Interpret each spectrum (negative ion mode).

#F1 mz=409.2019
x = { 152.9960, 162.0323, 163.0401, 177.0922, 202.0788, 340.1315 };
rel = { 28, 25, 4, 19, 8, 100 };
ion = ["", "C9H6O3-•", "C9H7O3-", "C11H13O2-", "", "C20H20O5-•"]
Interpretation: Ion C25H29O5-, likely [M-H]- of C25H30O5; structure open.

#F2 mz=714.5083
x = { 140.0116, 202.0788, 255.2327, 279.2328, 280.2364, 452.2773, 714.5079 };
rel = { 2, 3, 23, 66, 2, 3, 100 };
ion = ["", "", "C16H31O2-", "C18H31O2-", "", "C21H43NO7P-", "C39H73NO8P- (precursor)"]
Interpretation: phosphatidylethanolamine; PE 16:0_18:2; C39H74NO8P; [M-H]-. Double-bond positions are not determined.

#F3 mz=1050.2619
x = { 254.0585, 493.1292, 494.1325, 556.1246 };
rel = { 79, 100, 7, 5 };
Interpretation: No confident match or formula.

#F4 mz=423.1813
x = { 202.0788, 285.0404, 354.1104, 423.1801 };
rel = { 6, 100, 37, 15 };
ion = ["", "C15H9O6-", "C20H18O6-•", "C25H27O6- (precursor)"]
Interpretation: Ion C25H27O6-, likely [M-H]- of C25H28O6; structure open.

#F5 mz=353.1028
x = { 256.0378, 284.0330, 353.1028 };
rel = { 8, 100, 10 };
ion = ["", "C15H8O6-•", "C20H17O6- (precursor)"]
Interpretation: Ion C20H17O6-, likely [M-H]- of C20H18O6; structure open.

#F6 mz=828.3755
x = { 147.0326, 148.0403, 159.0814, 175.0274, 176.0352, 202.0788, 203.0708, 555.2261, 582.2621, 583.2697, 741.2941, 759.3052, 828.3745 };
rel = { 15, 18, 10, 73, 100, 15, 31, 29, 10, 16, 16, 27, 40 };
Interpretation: Not annotated.

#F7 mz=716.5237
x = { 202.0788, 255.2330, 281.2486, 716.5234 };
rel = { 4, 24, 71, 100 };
ion = ["", "C16H31O2-", "C18H33O2-", "C39H75NO8P- (precursor)"]
Interpretation: Ion C39H75NO8P-, likely [M-H]- of C39H76NO8P; structure open.

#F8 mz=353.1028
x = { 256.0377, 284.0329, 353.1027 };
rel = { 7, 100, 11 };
ion = ["", "C15H8O6-•", "C20H17O6- (precursor)"]
Interpretation: Ion C20H17O6-, likely [M-H]- of C20H18O6; structure open.

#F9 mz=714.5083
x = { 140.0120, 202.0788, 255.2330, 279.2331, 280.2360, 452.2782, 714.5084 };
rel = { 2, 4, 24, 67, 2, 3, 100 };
ion = ["", "", "C16H31O2-", "C18H31O2-", "", "C21H43NO7P-", "C39H73NO8P- (precursor)"]
Interpretation: Level 3: PE 16:0_18:2 | C39H74NO8P | [M-H]-.

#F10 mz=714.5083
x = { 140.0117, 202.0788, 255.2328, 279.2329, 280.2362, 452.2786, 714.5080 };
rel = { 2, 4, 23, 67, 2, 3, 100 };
ion = ["", "", "C16H31O2-", "C18H31O2-", "", "C21H43NO7P-", "C39H73NO8P- (precursor)"]
Interpretation: Fragments are those of a phosphatidylethanolamine. Mass fits PE 16:0_18:2, C39H74NO8P, as [M-H]-.

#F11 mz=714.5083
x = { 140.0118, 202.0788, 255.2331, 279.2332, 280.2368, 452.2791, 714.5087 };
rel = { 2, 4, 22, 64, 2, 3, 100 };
ion = ["", "", "C16H31O2-", "C18H31O2-", "", "C21H43NO7P-", "C39H73NO8P- (precursor)"]
Interpretation: Fragments are those of a phosphatidylethanolamine. Mass fits PE 16:0_18:2, C39H74NO8P, as [M-H]-.

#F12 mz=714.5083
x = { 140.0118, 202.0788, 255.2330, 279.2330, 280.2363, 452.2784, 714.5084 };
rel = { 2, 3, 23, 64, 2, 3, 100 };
ion = ["", "", "C16H31O2-", "C18H31O2-", "", "C21H43NO7P-", "C39H73NO8P- (precursor)"]
Interpretation: PE 16:0_18:2, C39H74NO8P, [M-H]-; phosphatidylethanolamine by its class-specific fragments.

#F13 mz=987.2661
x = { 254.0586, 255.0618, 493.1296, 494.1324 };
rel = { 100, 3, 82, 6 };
ion = ["C15H10O4-•", "", "C30H21O7-", ""]
Interpretation: Ion formula C60H43O14-; adduct and structure open. Another ion of the same compound would help confirm this.

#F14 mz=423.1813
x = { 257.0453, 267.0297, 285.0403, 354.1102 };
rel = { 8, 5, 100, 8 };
ion = ["C14H9O5-", "", "C15H9O6-", ""]
Interpretation: Ion C25H27O6-, likely [M-H]- of C25H28O6; structure open.

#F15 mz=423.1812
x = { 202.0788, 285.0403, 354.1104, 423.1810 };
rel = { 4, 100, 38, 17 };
ion = ["", "C15H9O6-", "C20H18O6-•", "C25H27O6- (precursor)"]
Interpretation: Ion C25H27O6-, likely [M-H]- of C25H28O6; structure open.

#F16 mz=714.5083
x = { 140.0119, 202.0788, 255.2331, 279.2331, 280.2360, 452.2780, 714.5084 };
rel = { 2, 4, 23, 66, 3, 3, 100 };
ion = ["", "", "C16H31O2-", "C18H31O2-", "", "C21H43NO7P-", "C39H73NO8P- (precursor)"]
Interpretation: PE 16:0_18:2, C39H74NO8P, [M-H]-; phosphatidylethanolamine by its class-specific fragments.

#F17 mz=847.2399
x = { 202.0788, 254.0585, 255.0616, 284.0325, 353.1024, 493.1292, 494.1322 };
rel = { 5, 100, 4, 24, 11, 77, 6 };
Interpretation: Not annotated.

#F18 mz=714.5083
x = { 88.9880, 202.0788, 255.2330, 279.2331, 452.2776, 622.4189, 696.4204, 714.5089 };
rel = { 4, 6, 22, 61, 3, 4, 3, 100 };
ion = ["C2HO4-", "", "C16H31O2-", "C18H31O2-", "C21H43NO7P-", "", "", "C39H73NO8P- (precursor)"]
Interpretation: Ion C39H73NO8P-, likely [M-H]- of C39H74NO8P; structure open.
